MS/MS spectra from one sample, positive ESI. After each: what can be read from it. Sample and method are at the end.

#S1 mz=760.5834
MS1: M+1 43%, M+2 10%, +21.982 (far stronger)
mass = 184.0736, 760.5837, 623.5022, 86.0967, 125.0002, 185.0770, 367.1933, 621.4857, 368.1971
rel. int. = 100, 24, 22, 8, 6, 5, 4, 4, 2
Lipid: PC 34:1 (C42H82NO8P, [M+H]+). Only the total of carbons and double bonds is known. RT = 13.5 min Collision energy 15.
Peaks:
760.5837: C42H83NO8P+ precursor
184.0736: C5H15NO4P+
125.0002: C2H6O4P+
86.0967: C5H12N+

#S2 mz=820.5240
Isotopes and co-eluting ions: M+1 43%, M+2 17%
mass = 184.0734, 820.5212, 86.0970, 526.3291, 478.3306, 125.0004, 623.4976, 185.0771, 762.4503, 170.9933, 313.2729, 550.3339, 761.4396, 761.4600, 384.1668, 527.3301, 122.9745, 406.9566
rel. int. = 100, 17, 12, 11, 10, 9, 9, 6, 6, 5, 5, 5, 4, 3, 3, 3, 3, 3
Composition C42H81KNNaO8P+; not identified further. Another ion of the same compound would help confirm this. Confidence 0.94. RT = 13.5 min Collision energy 15.
Peaks:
820.5212: C42H81KNNaO8P+ precursor
762.4503: C38H71KNNaO8P+ (C4H10 lost)
313.2729: C19H37O3+
86.0970: C5H12N+

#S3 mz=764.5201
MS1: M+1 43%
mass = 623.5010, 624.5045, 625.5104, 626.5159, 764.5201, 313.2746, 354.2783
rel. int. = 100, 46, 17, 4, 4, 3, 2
phosphatidylethanolamine; PE 38:6; C43H74NO8P; [M+H]+. RT = 13.5 min Collision energy 15.

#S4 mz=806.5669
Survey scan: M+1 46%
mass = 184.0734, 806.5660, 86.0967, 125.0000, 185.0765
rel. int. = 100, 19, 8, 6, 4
[M+H]+ of PC 38:6, C46H80NO8P (rule-based lipid annotation). Only the total of carbons and double bonds is known. RT = 13.5 min Collision energy 15.
Peaks:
806.5660: C46H81NO8P+ precursor
184.0734: C5H15NO4P+
125.0000: C2H6O4P+
86.0967: C5H12N+

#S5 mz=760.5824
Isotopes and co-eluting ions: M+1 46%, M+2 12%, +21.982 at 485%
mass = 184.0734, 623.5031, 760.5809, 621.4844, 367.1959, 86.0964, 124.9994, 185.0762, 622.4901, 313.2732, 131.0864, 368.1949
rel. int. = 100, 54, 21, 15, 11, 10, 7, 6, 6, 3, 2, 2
Lipid: PC 34:1 (C42H82NO8P, [M+H]+). RT = 13.6 min Collision energy 15.
Peaks:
760.5809: C42H83NO8P+ precursor
621.4844: C34H70O7P+
184.0734: C5H15NO4P+
124.9994: C2H6O4P+
86.0964: C5H12N+

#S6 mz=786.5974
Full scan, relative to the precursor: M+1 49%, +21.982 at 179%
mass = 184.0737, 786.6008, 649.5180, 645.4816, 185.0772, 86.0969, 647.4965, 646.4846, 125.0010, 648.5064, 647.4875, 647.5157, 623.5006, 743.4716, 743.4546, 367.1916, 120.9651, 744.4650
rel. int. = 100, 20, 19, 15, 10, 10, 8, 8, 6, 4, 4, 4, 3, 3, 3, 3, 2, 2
[M+H]+ of PC 36:2, C44H84NO8P (rule-based lipid annotation). Only the total of carbons and double bonds is known. RT = 13.6 min Collision energy 15.
Peaks:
786.6008: C44H85NO8P+ precursor
646.4846: C35H69NO7P+
184.0737: C5H15NO4P+
125.0010: C2H6O4P+
86.0969: C5H12N+

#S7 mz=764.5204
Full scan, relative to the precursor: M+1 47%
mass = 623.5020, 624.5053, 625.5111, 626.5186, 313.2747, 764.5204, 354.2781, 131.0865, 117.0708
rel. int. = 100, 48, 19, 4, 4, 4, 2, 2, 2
PE 38:6, C43H74NO8P, [M+H]+; phosphatidylethanolamine by its class-specific fragments. RT = 13.7 min Collision energy 15.
Peaks:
764.5204: C43H75NO8P+ precursor
626.5186: C40H68NO4+

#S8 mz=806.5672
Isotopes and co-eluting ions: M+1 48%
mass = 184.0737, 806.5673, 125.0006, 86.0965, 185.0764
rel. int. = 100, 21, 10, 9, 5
Lipid: PC 38:6 (C46H80NO8P, [M+H]+). RT = 13.7 min Collision energy 15.
Peaks:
806.5673: C46H81NO8P+ precursor
184.0737: C5H15NO4P+
125.0006: C2H6O4P+
86.0965: C5H12N+

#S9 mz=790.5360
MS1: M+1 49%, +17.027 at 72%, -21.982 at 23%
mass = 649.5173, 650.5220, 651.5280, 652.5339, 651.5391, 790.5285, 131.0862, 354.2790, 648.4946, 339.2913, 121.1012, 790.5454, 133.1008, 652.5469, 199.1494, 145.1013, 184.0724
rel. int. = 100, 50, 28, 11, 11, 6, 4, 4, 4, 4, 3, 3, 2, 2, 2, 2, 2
PE 40:7, C45H76NO8P, [M+H]+; phosphatidylethanolamine by its class-specific fragments. RT = 13.7 min Collision energy 15.
Peaks:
790.5454: C45H77NO8P+ precursor
651.5391: C43H71O4+
131.0862: C10H11+

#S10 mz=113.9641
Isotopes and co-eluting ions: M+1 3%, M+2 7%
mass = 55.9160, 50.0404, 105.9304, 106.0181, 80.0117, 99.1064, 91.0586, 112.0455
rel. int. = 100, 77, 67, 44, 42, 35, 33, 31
Unassigned. RT = 13.7 min Collision energy 15.

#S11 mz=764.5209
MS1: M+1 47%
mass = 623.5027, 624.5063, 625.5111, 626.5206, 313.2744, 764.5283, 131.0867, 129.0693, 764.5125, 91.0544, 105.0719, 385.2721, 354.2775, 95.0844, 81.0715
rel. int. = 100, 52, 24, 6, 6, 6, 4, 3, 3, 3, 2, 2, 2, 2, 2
PE 38:6, C43H74NO8P, [M+H]+; phosphatidylethanolamine by its class-specific fragments. RT = 13.8 min Collision energy 15.
Peaks:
764.5283: C43H75NO8P+ precursor
313.2744: C19H37O3+

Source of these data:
Acquired on: Waters SYNAPT G2-S
